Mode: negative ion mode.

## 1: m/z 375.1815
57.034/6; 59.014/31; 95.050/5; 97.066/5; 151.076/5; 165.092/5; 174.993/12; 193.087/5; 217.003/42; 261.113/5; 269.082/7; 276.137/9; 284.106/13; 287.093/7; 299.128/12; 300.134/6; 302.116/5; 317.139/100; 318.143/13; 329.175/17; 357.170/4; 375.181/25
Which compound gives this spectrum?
Composition C21H27O6-; not identified further. Energy setting: 27.5.
Fragment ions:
57.034 C3H5O-
59.014 C2H3O2-
95.050 C6H7O-
97.066 C6H9O-
151.076 C9H11O2-
165.092 C10H13O2-
193.087 C11H13O3-
261.113 C15H17O4-
284.106 C17H16O4-•
287.093 C16H15O5-
299.128 C18H19O4-
317.139 C18H21O5-
329.175 C20H25O4-
357.170 C21H25O5-
375.181 C21H27O6- precursor

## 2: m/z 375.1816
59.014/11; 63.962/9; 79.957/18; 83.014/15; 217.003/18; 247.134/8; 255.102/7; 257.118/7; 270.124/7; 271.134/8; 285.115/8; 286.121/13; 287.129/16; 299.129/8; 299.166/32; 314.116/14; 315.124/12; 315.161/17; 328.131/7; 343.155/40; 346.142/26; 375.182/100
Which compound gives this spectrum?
Composition C21H27O6-; not identified further. Energy setting: 27.5.
Fragment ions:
59.014 C2H3O2-
83.014 C4H3O2-
247.134 C15H19O3-
255.102 C16H15O3-
257.118 C16H17O3-
271.134 C17H19O3-
285.115 C17H17O4-
286.121 C17H18O4-•
287.129 C17H19O4-
299.129 C18H19O4-
299.166 C19H23O3-
314.116 C18H18O5-•
315.124 C18H19O5-
315.161 C19H23O4-
328.131 C19H20O5-•
343.155 C20H23O5-
346.142 C19H22O6-•
375.182 C21H27O6- precursor

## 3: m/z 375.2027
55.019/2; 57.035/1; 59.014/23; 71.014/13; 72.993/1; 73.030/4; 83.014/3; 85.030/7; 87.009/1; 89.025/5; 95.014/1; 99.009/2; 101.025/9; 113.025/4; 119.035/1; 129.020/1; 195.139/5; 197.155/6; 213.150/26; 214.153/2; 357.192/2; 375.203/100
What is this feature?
Likely formula C18H32O8 ([M-H]-, ion C18H31O8-). Energy setting: 27.5.
Fragment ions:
55.019 C3H3O-
57.035 C3H5O-
59.014 C2H3O2-
71.014 C3H3O2-
73.030 C3H5O2-
83.014 C4H3O2-
85.030 C4H5O2-
87.009 C3H3O3-
89.025 C3H5O3-
95.014 C5H3O2-
99.009 C4H3O3-
101.025 C4H5O3-
113.025 C5H5O3-
119.035 C4H7O4-
195.139 C12H19O2-
197.155 C12H21O2-
213.150 C12H21O3-
357.192 C18H29O7-
375.203 C18H31O8- precursor
Ranked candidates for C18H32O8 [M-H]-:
O=C(O)CCCCCCCC=CCCOC1OC(CO)C(O)C(O)C1O, p=0.25
none of these, p=0.75

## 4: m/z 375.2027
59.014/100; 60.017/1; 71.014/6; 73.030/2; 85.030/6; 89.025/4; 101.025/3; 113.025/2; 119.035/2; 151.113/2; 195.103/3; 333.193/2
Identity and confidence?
Composition C18H31O8-; not identified further. Energy setting: 27.5.
Fragment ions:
59.014 C2H3O2-
71.014 C3H3O2-
85.030 C4H5O2-

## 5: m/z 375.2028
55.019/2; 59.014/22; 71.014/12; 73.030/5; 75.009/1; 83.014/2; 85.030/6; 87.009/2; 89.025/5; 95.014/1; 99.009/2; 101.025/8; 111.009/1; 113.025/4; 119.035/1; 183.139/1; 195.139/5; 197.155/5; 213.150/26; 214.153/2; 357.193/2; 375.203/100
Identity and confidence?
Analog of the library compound (CC(O)C=CC1C(C)C(OC2OC(CO)C(O)C(O)C2O)C(O)CC1(C)C); mass difference -14.0157, -CH2. That gives C18H32O8 ([M-H]-). The formula is firmer than the structure. Energy setting: 27.5.
Fragment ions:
55.019 C3H3O-
59.014 C2H3O2-
71.014 C3H3O2-
73.030 C3H5O2-
75.009 C2H3O3-
83.014 C4H3O2-
85.030 C4H5O2-
87.009 C3H3O3-
89.025 C3H5O3-
95.014 C5H3O2-
99.009 C4H3O3-
101.025 C4H5O3-
111.009 C5H3O3-
113.025 C5H5O3-
119.035 C4H7O4-
195.139 C12H19O2-
213.150 C12H21O3-
375.203 C18H31O8- precursor

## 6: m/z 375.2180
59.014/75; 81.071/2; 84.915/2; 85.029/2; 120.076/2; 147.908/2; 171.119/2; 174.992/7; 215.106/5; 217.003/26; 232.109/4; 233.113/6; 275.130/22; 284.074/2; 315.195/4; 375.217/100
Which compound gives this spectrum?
Unknown. Energy setting: 27.5.

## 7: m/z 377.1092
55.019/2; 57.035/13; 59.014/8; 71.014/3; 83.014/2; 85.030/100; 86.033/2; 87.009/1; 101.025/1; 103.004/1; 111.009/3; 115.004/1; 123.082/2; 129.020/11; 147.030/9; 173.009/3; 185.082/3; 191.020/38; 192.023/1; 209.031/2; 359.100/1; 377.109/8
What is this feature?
Likely formula C15H22O11 ([M-H]-, ion C15H21O11-). Energy setting: 27.5.
Fragment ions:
57.035 C3H5O-
59.014 C2H3O2-
85.030 C4H5O2-
129.020 C5H5O4-
147.030 C5H7O5-
191.020 C6H7O7-
377.109 C15H21O11- precursor

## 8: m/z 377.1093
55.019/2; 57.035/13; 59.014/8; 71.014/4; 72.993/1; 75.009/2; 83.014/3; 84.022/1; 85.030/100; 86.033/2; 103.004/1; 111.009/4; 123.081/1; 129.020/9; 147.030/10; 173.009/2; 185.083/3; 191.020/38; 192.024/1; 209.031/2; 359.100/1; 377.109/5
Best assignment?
Likely formula C15H22O11 ([M-H]-, ion C15H21O11-). Energy setting: 27.5.
Fragment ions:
57.035 C3H5O-
59.014 C2H3O2-
71.014 C3H3O2-
85.030 C4H5O2-
111.009 C5H3O3-
129.020 C5H5O4-
147.030 C5H7O5-
191.020 C6H7O7-
377.109 C15H21O11- precursor

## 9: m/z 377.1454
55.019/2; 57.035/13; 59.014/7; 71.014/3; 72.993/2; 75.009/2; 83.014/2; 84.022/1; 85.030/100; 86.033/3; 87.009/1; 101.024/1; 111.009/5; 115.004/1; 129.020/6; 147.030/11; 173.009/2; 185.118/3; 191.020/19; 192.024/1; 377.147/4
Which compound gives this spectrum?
Likely formula C16H26O10 ([M-H]-, ion C16H25O10-). Energy setting: 27.5.
Fragment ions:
57.035 C3H5O-
59.014 C2H3O2-
85.030 C4H5O2-
111.009 C5H3O3-
129.020 C5H5O4-
147.030 C5H7O5-
191.020 C6H7O7-
377.147 C16H25O10- precursor

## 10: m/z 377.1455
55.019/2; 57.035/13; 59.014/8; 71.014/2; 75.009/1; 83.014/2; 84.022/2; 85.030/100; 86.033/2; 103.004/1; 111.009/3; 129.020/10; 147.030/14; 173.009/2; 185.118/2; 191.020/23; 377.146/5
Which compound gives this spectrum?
Likely formula C16H26O10 ([M-H]-, ion C16H25O10-). Energy setting: 27.5.
Fragment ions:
57.035 C3H5O-
59.014 C2H3O2-
85.030 C4H5O2-
129.020 C5H5O4-
147.030 C5H7O5-
191.020 C6H7O7-
377.146 C16H25O10- precursor

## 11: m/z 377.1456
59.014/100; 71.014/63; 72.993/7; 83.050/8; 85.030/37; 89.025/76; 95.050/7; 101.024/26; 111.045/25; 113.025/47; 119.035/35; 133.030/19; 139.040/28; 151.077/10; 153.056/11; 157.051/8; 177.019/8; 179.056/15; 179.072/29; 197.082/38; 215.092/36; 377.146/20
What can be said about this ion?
Level 3: related to the [M-H]- ion of Harpagide, CC1(O)CC(O)C2(O)C=COC(OC3OC(CO)C(O)C(O)C3O)C12, with +CH2 (+14.0157 Da). Likely C16H26O10, observed as [M-H]-. Reads as one more CH2 (methylated form or homolog). The scaffold is a hypothesis. Energy setting: 27.5.
Fragment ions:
59.014 C2H3O2-
71.014 C3H3O2-
72.993 C2HO3-
83.050 C5H7O-
85.030 C4H5O2-
89.025 C3H5O3-
95.050 C6H7O-
101.024 C4H5O3-
111.045 C6H7O2-
113.025 C5H5O3-
119.035 C4H7O4-
139.040 C7H7O3-
151.077 C9H11O2-
153.056 C8H9O3-
157.051 C7H9O4-
179.056 C6H11O6-
179.072 C10H11O3-
197.082 C10H13O4-
215.092 C10H15O5-
377.146 C16H25O10- precursor

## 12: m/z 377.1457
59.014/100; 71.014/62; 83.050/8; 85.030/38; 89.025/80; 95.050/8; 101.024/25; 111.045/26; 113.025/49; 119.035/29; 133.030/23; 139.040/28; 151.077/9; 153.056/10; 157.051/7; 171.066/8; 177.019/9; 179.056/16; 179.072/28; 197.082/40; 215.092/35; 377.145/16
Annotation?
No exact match. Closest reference: Harpagide, CC1(O)CC(O)C2(O)C=COC(OC3OC(CO)C(O)C(O)C3O)C12 ([M-H]- 363.1297), shifted by +14.0157 (+CH2). So [M-H]- of C16H26O10. Likely change: one more CH2 (methylated form or homolog). The formula is firmer than the structure. Energy setting: 27.5.
Fragment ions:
59.014 C2H3O2-
71.014 C3H3O2-
83.050 C5H7O-
85.030 C4H5O2-
89.025 C3H5O3-
95.050 C6H7O-
101.024 C4H5O3-
111.045 C6H7O2-
113.025 C5H5O3-
119.035 C4H7O4-
139.040 C7H7O3-
151.077 C9H11O2-
153.056 C8H9O3-
157.051 C7H9O4-
171.066 C8H11O4-
179.056 C6H11O6-
179.072 C10H11O3-
197.082 C10H13O4-
215.092 C10H15O5-
377.145 C16H25O10- precursor

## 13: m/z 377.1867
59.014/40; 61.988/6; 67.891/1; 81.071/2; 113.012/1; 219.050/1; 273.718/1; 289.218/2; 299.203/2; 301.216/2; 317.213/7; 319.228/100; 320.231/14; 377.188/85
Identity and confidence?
No confident match or formula. Energy setting: 27.5.

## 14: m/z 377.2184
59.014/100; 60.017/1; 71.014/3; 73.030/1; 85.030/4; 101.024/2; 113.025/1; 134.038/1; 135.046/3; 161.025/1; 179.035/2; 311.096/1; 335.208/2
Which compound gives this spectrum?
Composition C18H33O8-; not identified further. Energy setting: 27.5.
Fragment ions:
59.014 C2H3O2-

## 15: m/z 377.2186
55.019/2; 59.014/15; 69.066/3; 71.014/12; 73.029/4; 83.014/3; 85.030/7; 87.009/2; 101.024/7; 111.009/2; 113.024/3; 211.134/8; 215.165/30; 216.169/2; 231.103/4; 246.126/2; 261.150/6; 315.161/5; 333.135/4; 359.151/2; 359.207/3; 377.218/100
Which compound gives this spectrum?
Likely formula C18H34O8 ([M-H]-, ion C18H33O8-). Energy setting: 27.5.
Fragment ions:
55.019 C3H3O-
59.014 C2H3O2-
71.014 C3H3O2-
73.029 C3H5O2-
83.014 C4H3O2-
85.030 C4H5O2-
87.009 C3H3O3-
101.024 C4H5O3-
111.009 C5H3O3-
113.024 C5H5O3-
211.134 C12H19O3-
215.165 C12H23O3-
261.150 C16H21O3-
359.207 C18H31O7-
377.218 C18H33O8- precursor

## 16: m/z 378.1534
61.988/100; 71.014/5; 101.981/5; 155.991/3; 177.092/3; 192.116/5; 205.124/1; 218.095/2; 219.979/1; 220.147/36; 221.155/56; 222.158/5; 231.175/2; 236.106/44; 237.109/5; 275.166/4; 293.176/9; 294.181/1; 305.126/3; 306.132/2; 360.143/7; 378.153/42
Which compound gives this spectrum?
No annotation. Energy setting: 27.5.

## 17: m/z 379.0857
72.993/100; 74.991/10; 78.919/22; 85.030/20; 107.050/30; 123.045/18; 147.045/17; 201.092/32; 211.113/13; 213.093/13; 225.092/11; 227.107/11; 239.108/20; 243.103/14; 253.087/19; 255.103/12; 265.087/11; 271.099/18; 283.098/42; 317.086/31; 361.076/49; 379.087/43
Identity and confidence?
Formula C18H20O7S ([M-H]-), rings plus double bonds: 9. No structure assigned. Energy setting: 27.5.
Fragment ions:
72.993 C2HO3-
74.991 C2H3OS-
85.030 C4H5O2-
107.050 C7H7O-
123.045 C7H7O2-
147.045 C9H7O2-
201.092 C13H13O2-
211.113 C15H15O-
213.093 C14H13O2-
225.092 C15H13O2-
239.108 C16H15O2-
243.103 C15H15O3-
253.087 C16H13O3-
255.103 C16H15O3-
265.087 C17H13O3-
271.099 C16H15O4-
283.098 C17H15O4-
317.086 C17H17O4S-
361.076 C18H17O6S-
379.087 C18H19O7S- precursor

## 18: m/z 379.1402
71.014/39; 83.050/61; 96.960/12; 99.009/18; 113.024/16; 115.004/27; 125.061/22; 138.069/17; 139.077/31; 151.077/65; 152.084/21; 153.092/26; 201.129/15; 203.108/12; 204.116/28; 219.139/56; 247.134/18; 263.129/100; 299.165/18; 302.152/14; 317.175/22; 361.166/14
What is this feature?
Likely formula C19H24O8 ([M-H]-, ion C19H23O8-). Energy setting: 27.5.
Fragment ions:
71.014 C3H3O2-
83.050 C5H7O-
99.009 C4H3O3-
113.024 C5H5O3-
115.004 C4H3O4-
125.061 C7H9O2-
138.069 C8H10O2-•
139.077 C8H11O2-
151.077 C9H11O2-
152.084 C9H12O2-•
153.092 C9H13O2-
201.129 C14H17O-
203.108 C13H15O2-
204.116 C13H16O2-•
219.139 C14H19O2-
247.134 C15H19O3-
263.129 C15H19O4-
Ranked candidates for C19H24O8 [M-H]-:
CC(C=CC1(O)C(C)=CC(=O)CC1(C)C)=CC(=O)OCC(=O)OCC(=O)O, p=0.08
CC(C=CC1(O)C(C)=CC(=O)CC1(C)C)=CC(=O)OC(CC(=O)O)C(=O)O (in silico), p=0.05
none of these, p=0.87

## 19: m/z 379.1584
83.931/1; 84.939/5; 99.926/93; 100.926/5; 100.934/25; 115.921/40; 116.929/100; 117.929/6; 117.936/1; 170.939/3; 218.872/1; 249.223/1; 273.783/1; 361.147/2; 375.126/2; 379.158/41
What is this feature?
Not annotated. Energy setting: 27.5.

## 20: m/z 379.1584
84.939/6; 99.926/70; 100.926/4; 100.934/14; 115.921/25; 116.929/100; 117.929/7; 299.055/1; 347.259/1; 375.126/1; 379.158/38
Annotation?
No annotation. Energy setting: 27.5.

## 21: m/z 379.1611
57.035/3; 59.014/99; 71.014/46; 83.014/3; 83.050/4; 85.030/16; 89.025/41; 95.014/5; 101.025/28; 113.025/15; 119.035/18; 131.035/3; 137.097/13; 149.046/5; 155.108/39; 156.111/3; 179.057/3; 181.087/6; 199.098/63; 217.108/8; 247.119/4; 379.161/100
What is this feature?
Level 3: related to the [M-H]- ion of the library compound, CC1=C(COC2OC(CO)C(O)C(O)C2O)C(C(CO)C(=O)O)CC1, with +H2O (+18.0106 Da). That gives C16H27O10-. Likely change: water added: a hydrated form, or a less dehydrated ion of the same compound. The link is tentative. Energy setting: 27.5.
Fragment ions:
57.035 C3H5O-
59.014 C2H3O2-
71.014 C3H3O2-
83.014 C4H3O2-
85.030 C4H5O2-
89.025 C3H5O3-
95.014 C5H3O2-
101.025 C4H5O3-
113.025 C5H5O3-
119.035 C4H7O4-
131.035 C5H7O4-
137.097 C9H13O-
149.046 C5H9O5-
179.057 C6H11O6-
181.087 C10H13O3-
199.098 C10H15O4-
379.161 C16H27O10- precursor

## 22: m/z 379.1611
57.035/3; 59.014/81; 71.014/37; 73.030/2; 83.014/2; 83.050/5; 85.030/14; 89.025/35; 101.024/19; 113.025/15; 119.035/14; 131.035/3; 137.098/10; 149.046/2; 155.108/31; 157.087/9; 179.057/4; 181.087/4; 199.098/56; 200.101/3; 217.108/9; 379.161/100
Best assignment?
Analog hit: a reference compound | CC1=C(COC2OC(CO)C(O)C(O)C2O)C(C(CO)C(=O)O)CC1 | [M-H]- | delta +18.0106 | +H2O. That gives C16H27O10-. The scaffold is a hypothesis. Energy setting: 27.5.
Fragment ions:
57.035 C3H5O-
59.014 C2H3O2-
71.014 C3H3O2-
73.030 C3H5O2-
83.014 C4H3O2-
85.030 C4H5O2-
89.025 C3H5O3-
101.024 C4H5O3-
113.025 C5H5O3-
119.035 C4H7O4-
131.035 C5H7O4-
137.098 C9H13O-
149.046 C5H9O5-
179.057 C6H11O6-
181.087 C10H13O3-
199.098 C10H15O4-
379.161 C16H27O10- precursor

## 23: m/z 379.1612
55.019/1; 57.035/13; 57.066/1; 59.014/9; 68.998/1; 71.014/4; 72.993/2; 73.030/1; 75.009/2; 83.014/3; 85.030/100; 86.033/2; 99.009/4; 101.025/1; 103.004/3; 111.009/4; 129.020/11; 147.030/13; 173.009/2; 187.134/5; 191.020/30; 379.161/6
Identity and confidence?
Likely formula C16H28O10 ([M-H]-, ion C16H27O10-). Energy setting: 27.5.
Fragment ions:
57.035 C3H5O-
59.014 C2H3O2-
85.030 C4H5O2-
129.020 C5H5O4-
147.030 C5H7O5-
187.134 C10H19O3-
191.020 C6H7O7-
379.161 C16H27O10- precursor

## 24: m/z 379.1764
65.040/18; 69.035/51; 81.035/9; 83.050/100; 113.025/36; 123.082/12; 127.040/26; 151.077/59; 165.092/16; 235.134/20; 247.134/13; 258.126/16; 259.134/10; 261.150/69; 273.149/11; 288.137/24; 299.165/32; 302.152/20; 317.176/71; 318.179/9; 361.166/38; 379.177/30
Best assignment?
Likely formula C20H28O7 ([M-H]-, ion C20H27O7-). Energy setting: 27.5.
Fragment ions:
65.040 C5H5-
69.035 C4H5O-
81.035 C5H5O-
83.050 C5H7O-
113.025 C5H5O3-
123.082 C8H11O-
127.040 C6H7O3-
151.077 C9H11O2-
165.092 C10H13O2-
235.134 C14H19O3-
247.134 C15H19O3-
258.126 C16H18O3-•
259.134 C16H19O3-
261.150 C16H21O3-
288.137 C17H20O4-•
299.165 C19H23O3-
317.176 C19H25O4-
361.166 C20H25O6-
379.177 C20H27O7- precursor

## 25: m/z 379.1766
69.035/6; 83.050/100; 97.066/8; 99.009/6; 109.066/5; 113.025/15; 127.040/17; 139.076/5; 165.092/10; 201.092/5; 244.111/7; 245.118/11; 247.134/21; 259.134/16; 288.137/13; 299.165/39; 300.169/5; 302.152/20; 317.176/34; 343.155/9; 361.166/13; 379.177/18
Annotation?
Likely formula C20H28O7 ([M-H]-, ion C20H27O7-). Energy setting: 27.5.
Fragment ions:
69.035 C4H5O-
83.050 C5H7O-
97.066 C6H9O-
99.009 C4H3O3-
109.066 C7H9O-
113.025 C5H5O3-
127.040 C6H7O3-
139.076 C8H11O2-
165.092 C10H13O2-
201.092 C13H13O2-
245.118 C15H17O3-
247.134 C15H19O3-
259.134 C16H19O3-
288.137 C17H20O4-•
299.165 C19H23O3-
302.152 C18H22O4-•
317.176 C19H25O4-
343.155 C20H23O5-
361.166 C20H25O6-
379.177 C20H27O7- precursor

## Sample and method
Source given for the study: Leonurus japonicus
Mass spectrometer: Q Exactive
Title: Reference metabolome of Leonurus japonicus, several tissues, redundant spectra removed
